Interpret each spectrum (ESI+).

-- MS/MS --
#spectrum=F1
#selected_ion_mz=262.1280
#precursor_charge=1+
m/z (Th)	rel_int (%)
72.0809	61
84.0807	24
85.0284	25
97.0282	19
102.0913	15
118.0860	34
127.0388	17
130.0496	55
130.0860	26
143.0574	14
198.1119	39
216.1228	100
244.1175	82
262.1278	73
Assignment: Ion formula C11H20NO6+; adduct and structure open. (p = 0.99). It comes off at 20 s.
Chance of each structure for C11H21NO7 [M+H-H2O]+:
- 0.08 N-(1-Deoxy-1-fructosyl)valine, CC(C)C(NCC1(O)OC(CO)C(O)C1O)C(=O)O
- 0.04 CC(C)C(NCC(=O)C(O)C(O)C(O)CO)C(=O)O
- 0.88 other
Assigned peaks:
- 262.1278 precursor
- 244.1175 C11H18NO5+ (H2O lost)
- 216.1228 C10H18NO4+ (CH2O2 lost)
- 198.1119 C10H16NO3+ (CH2O2 + H2O lost)
- 130.0860 C6H12NO2+
- 130.0496 C5H8NO3+
- 127.0388 C6H7O3+
- 118.0860 C5H12NO2+
- 102.0913 C5H12NO+
- 97.0282 C5H5O2+
- 85.0284 C4H5O2+
- 84.0807 C5H10N+
- 72.0809 C4H10N+

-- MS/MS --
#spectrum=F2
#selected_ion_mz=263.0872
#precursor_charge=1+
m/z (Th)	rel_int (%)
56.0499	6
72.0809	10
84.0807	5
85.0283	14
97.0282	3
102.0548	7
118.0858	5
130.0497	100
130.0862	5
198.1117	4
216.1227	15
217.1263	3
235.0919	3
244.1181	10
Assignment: Ion C9H15N2O7+, likely [M+H]+ of C9H14N2O7; structure open. Class: Carboxylic acids and derivatives. (p = 0.92). It comes off at 25 s.
Chance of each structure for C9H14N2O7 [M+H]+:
- 0.21 O=CN(CCN(CC(=O)O)CC(=O)O)CC(=O)O (in silico)
- 0.79 other
Assigned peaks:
- 130.0862 C6H12NO2+
- 130.0497 C5H8NO3+
- 118.0858 C5H12NO2+
- 102.0548 C4H8NO2+
- 85.0283 C4H5O2+
- 84.0807 C5H10N+
- 72.0809 C4H10N+
- 56.0499 C3H6N+

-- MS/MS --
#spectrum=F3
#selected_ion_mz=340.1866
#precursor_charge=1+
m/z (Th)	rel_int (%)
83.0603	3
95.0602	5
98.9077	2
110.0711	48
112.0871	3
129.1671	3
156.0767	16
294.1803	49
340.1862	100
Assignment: Tentative composition C16H26N3O5+. (p = 0.82). It comes off at 31 s.
Assigned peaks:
- 340.1862 precursor
- 294.1803 C15H24N3O3+ (CH2O2 lost)
- 156.0767 C6H10N3O2+
- 112.0871 C5H10N3+
- 110.0711 C5H8N3+
- 95.0602 C5H7N2+
- 83.0603 C4H7N2+

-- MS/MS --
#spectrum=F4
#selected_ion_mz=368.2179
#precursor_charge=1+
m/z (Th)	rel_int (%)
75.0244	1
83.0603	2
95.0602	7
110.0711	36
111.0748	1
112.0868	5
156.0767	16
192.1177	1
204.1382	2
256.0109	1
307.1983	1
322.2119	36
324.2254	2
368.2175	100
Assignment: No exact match. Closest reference: a known compound, CCCCCCCC(C)NC(Cc1cnc[nH]1)C(=O)O ([M+H]+ 282.2176), shifted by +86.0004 (+C3H2O3). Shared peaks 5, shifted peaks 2. So [M+H]+ of C18H29N3O5. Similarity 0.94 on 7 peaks. It comes off at 141 s.
Assigned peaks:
- 368.2175 precursor
- 322.2119 C17H28N3O3+ (CH2O2 lost)
- 156.0767 C6H10N3O2+
- 112.0868 C5H10N3+
- 110.0711 C5H8N3+
- 95.0602 C5H7N2+
- 83.0603 C4H7N2+

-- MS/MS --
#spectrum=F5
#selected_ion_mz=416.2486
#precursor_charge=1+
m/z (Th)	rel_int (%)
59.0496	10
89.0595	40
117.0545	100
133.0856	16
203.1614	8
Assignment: Ion C17H38NO10+, likely [M+NH4]+ of C17H34O10; structure open. (p = 0.99). It comes off at 171 s.
Chance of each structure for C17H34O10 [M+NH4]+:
- 0.46 COC(=O)COCCOCCOCCOCCOCCOCCOCCO
- 0.07 O=C(O)CCOCCOCCOCCOCCOCCOCCOCCO
- 0.47 other
Assigned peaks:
- 133.0856 C6H13O3+
- 117.0545 C5H9O3+
- 89.0595 C4H9O2+
- 59.0496 C3H7O+

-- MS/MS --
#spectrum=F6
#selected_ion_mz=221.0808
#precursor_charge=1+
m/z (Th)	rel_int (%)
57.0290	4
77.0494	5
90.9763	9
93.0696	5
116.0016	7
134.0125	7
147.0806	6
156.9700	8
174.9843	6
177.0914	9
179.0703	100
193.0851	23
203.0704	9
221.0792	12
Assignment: Ion formula C12H13O4+; adduct and structure open. (p = 1.00). It comes off at 182 s.
Chance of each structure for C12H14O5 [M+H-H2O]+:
- 0.27 3-carboxy-4-methyl-5-propylene-2-furanpropanoic acid, CC=Cc1oc(CCC(=O)O)c(C(=O)O)c1C
- 0.05 3,4-dimethyl-5-carboxyethyl-2-furanacrylic acid, Cc1c(C=CC(=O)O)oc(CCC(=O)O)c1C
- 0.68 other
Assigned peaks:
- 221.0792 precursor
- 203.0704 C12H11O3+ (H2O lost)
- 193.0851 C11H13O3+ (CO lost)
- 179.0703 C10H11O3+ (C2H2O lost)
- 177.0914 C11H13O2+ (CO2 lost)
- 147.0806 C10H11O+ (C2H2O3 lost)
- 93.0696 C7H9+

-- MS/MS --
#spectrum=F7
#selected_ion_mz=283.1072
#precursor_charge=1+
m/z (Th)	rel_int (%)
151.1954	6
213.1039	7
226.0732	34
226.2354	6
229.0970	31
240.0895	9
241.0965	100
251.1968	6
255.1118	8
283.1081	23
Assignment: Tentative composition C16H15N2O3+. Another ion of the same compound would help confirm this. (p = 0.82). It comes off at 213 s.
Assigned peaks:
- 283.1081 precursor
- 255.1118 C15H15N2O2+ (CO lost)
- 241.0965 C14H13N2O2+ (C2H2O lost)
- 229.0970 C13H13N2O2+ (C3H2O lost)
- 226.0732 C13H10N2O2+•

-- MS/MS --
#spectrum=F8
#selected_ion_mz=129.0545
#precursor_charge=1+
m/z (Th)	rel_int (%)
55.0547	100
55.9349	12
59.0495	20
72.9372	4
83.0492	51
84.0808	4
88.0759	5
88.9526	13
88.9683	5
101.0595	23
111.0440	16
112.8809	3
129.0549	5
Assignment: Ion formula C6H9O3+; adduct and structure open. Possibly formed in the source. (p = 1.00). It comes off at 236 s.
Assigned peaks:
- 129.0549 precursor
- 111.0440 C6H7O2+ (H2O lost)
- 101.0595 C5H9O2+ (CO lost)
- 83.0492 C5H7O+ (CH2O2 lost)
- 59.0495 C3H7O+ (C3H2O2 lost)
- 55.0547 C4H7+ (C2H2O3 lost)

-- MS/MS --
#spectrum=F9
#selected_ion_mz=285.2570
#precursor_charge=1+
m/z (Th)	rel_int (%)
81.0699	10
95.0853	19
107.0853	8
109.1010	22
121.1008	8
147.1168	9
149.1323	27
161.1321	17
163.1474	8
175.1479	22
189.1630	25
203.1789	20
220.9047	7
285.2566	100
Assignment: Ion formula C21H33+; adduct and structure open. Class: Steroids and steroid derivatives. (p = 1.00). It comes off at 288 s.
Chance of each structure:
- 0.46 pregnanediol, CC(O)C1CCC2C3CCC4CC(O)CCC4(C)C3CCC12C as [M+H-2H2O]+
- 0.04 5alpha-pregnene-3beta-ol, C=CC1CCC2C3CCC4CC(O)CCC4(C)C3CCC12C as [M+H-H2O]+
- 0.50 other
Assigned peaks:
- 285.2566 precursor
- 203.1789 C15H23+ (C6H10 lost)
- 189.1630 C14H21+ (C7H12 lost)
- 175.1479 C13H19+
- 163.1474 C12H19+
- 161.1321 C12H17+
- 149.1323 C11H17+
- 147.1168 C11H15+
- 121.1008 C9H13+
- 109.1010 C8H13+
- 107.0853 C8H11+
- 95.0853 C7H11+
- 81.0699 C6H9+

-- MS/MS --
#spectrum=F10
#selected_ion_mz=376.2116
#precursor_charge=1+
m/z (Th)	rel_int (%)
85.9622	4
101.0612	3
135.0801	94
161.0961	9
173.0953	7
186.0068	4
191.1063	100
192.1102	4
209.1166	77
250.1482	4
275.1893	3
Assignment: [M+NH4]+ of Bisphenol A (2,3-dihydroxypropyl) glycidyl ether (C21H26O5); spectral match. C1OC1COc1ccc(C(C)(C)c2ccc(OCC(O)CO)cc2)cc1. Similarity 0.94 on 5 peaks. It comes off at 295 s.
Assigned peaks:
- 209.1166 C12H17O3+ (*C(C)(C)c1ccc(OCC(O)CO)cc1)
- 191.1063 C12H15O2+ (*C(C)(C)c1ccc(OCC2CO2)cc1)
- 173.0953 C12H13O+
- 161.0961 C11H13O+
- 135.0801 C9H11O+

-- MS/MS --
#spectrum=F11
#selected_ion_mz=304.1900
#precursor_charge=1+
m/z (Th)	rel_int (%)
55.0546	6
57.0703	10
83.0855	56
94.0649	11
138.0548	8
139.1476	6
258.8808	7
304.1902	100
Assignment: Ion formula C18H26NO3+; adduct and structure open. Class: Benzene and substituted derivatives. (p = 1.00). It comes off at 346 s.
Assigned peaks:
- 304.1902 precursor
- 139.1476 C10H19+
- 138.0548 C7H8NO2+
- 94.0649 C6H8N+
- 83.0855 C6H11+
- 57.0703 C4H9+
- 55.0546 C4H7+

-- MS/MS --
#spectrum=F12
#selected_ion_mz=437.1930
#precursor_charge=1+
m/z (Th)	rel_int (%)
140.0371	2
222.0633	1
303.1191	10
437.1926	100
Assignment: Ion formula C24H30NaO6+; adduct and structure open. (p = 0.92). It comes off at 350 s.
Chance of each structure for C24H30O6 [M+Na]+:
- 0.06 Dimethyldibenzylidene sorbitol, Cc1ccc(C2OC3COC(c4ccc(C)c(C)c4)OC3C(C(O)CO)O2)cc1C
- 0.05 CCc1ccc(C2OC3COC(c4ccc(CC)cc4)OC3C(C(O)CO)O2)cc1
- 0.04 Cc1ccc(C2OC3COC(c4ccc(C)cc4C)OC3C(C(O)CO)O2)c(C)c1
- 0.85 other
Assigned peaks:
- 437.1926 precursor
- 303.1191 C15H20NaO5+

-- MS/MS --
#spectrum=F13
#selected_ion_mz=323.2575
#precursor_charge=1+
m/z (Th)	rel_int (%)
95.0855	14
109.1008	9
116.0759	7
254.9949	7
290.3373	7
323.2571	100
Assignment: Ion formula C20H35O3+; adduct and structure open. (p = 0.97). It comes off at 386 s.
Chance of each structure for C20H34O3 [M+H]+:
- 0.07 CC1CCC2C(C)(C)CCCC2(C)C12CCC1(COC(O)C1)O2
- 0.07 CC(C)C1CCC(C)(O)C2C3CC4(C)CCCC(C)(O4)C(O3)C12
- 0.04 CC1CCC2(O1)C(C)C1(CC3C(C)(C)CCCC32C)OCCO1
- 0.82 other
Assigned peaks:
- 323.2571 precursor
- 109.1008 C8H13+
- 95.0855 C7H11+

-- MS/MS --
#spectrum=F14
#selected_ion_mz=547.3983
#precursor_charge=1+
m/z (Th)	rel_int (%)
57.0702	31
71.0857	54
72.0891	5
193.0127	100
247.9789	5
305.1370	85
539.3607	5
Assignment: Ion formula C33H55O6+; adduct and structure open. (p = 1.00). It comes off at 611 s.
Assigned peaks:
- 305.1370 C17H21O5+
- 193.0127 C9H5O5+
- 71.0857 C5H11+
- 57.0702 C4H9+

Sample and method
Sample origin: Homo sapiens
Instrument: Q Exactive
Method: C18 positive mode Q Exactive
Time: Visit1
Sampling clock time: 17:20
Extract: methanol-water (4:1)
Material: blood plasma
Clinical group: sleep deprivation
Study: ONR Primary - Human-Plasma
